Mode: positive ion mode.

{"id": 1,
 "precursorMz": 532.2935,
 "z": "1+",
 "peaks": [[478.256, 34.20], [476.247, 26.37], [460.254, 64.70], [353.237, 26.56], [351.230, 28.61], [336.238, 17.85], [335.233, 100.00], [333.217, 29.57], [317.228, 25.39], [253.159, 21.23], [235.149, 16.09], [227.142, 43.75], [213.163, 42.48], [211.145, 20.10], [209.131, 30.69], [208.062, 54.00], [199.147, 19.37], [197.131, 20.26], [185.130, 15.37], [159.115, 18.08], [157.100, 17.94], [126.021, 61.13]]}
Ion formula C26H46NO8S+; adduct and structure open. Eluted at 210 s.
Fragment ions: 478.256: C26H40NO5S+ | 460.254: C26H38NO4S+ | 353.237: C17H37O5S+ | 351.230: C24H31O2+ | 335.233: C24H31O+ | 333.217: C24H29O+ | 227.142: C16H19O+ | 213.163: C16H21+ | 209.131: C16H17+ | 199.147: C15H19+ | 197.131: C15H17+ | 185.130: C14H17+ | 159.115: C12H15+ | 157.100: C12H13+ | 126.021: C2H8NO3S+

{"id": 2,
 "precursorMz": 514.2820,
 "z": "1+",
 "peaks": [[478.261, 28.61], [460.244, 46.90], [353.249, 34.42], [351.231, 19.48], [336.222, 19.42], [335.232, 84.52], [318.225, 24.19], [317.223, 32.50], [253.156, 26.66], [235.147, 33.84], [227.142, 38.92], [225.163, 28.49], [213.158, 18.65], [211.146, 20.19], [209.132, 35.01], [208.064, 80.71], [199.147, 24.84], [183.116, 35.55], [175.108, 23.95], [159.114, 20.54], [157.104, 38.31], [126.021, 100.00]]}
Ion formula C26H44NO7S+; adduct and structure open. Eluted at 213 s.
Fragment ions: 478.261: C26H40NO5S+ | 336.222: C16H34NO4S+ | 317.223: C24H29+ | 253.156: C18H21O+ | 235.147: C18H19+ | 227.142: C16H19O+ | 225.163: C17H21+ | 211.146: C16H19+ | 209.132: C16H17+ | 208.064: C7H14NO4S+ | 199.147: C15H19+ | 183.116: C14H15+ | 157.104: C9H17S+ | 126.021: C2H8NO3S+

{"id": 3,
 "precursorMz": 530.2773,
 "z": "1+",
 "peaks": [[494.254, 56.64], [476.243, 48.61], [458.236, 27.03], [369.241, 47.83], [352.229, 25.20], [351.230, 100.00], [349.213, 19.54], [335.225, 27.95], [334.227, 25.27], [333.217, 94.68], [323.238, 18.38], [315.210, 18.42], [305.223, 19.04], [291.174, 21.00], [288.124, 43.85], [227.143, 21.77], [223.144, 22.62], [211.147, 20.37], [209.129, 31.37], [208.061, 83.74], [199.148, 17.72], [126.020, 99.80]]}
Ion C26H44NO8S+, likely [M+H]+ of C26H43NO8S; structure open. Eluted at 219 s.
Structure candidates for C26H43NO8S [M+H]+, most likely first: 10% CC(C=CC(=O)NCCS(=O)(=O)O)C1CCC2C3C(O)C(O)C4CC(O)CCC4(C)C3CC(O)C12C | 90% something else
Fragment ions: 494.254: C26H40NO6S+ | 476.243: C26H38NO5S+ | 458.236: C26H36NO4S+ | 351.230: C24H31O2+ | 349.213: C24H29O2+ | 335.225: C17H35O4S+ | 333.217: C24H29O+ | 305.223: C23H29+ | 227.143: C16H19O+ | 211.147: C16H19+ | 199.148: C15H19+

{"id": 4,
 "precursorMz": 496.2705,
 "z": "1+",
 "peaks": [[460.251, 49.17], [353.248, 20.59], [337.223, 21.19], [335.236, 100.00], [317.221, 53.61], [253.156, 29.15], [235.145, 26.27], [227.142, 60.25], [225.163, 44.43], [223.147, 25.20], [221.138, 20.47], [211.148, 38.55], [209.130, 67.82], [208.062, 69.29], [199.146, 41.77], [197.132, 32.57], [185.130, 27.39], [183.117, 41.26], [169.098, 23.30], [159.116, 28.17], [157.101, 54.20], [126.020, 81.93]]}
Ion formula C26H42NO6S+; adduct and structure open. Likely class: Steroids and steroid derivatives. Eluted at 223 s.
Fragment ions: 460.251: C26H38NO4S+ | 253.156: C18H21O+ | 235.145: C18H19+ | 227.142: C16H19O+ | 225.163: C17H21+ | 223.147: C17H19+ | 211.148: C16H19+ | 209.130: C16H17+ | 199.146: C15H19+ | 197.132: C15H17+ | 183.117: C14H15+ | 159.116: C12H15+ | 157.101: C12H13+ | 126.020: C5H4NO3+

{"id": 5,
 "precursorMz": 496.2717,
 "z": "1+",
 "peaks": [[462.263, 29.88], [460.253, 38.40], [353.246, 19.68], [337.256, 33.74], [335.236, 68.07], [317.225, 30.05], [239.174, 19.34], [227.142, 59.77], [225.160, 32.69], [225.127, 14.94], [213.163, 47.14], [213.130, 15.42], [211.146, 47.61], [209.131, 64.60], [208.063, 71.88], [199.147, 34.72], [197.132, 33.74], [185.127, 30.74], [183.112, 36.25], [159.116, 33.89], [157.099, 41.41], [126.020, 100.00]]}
Ion formula C26H42NO6S+; adduct and structure open. Eluted at 225 s.
Fragment ions: 460.253: C26H38NO4S+ | 227.142: C16H19O+ | 225.127: C16H17O+ | 213.163: C16H21+ | 213.130: C12H21OS+ | 211.146: C16H19+ | 209.131: C16H17+ | 208.063: C7H14NO4S+ | 199.147: C15H19+ | 197.132: C15H17+ | 159.116: C12H15+

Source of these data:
Source given for the study: animalia
MS platform: maXis
Preparation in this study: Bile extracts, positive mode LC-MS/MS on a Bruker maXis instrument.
Method: positive mode LC-MS/MS, maXis
Material: bile
Study: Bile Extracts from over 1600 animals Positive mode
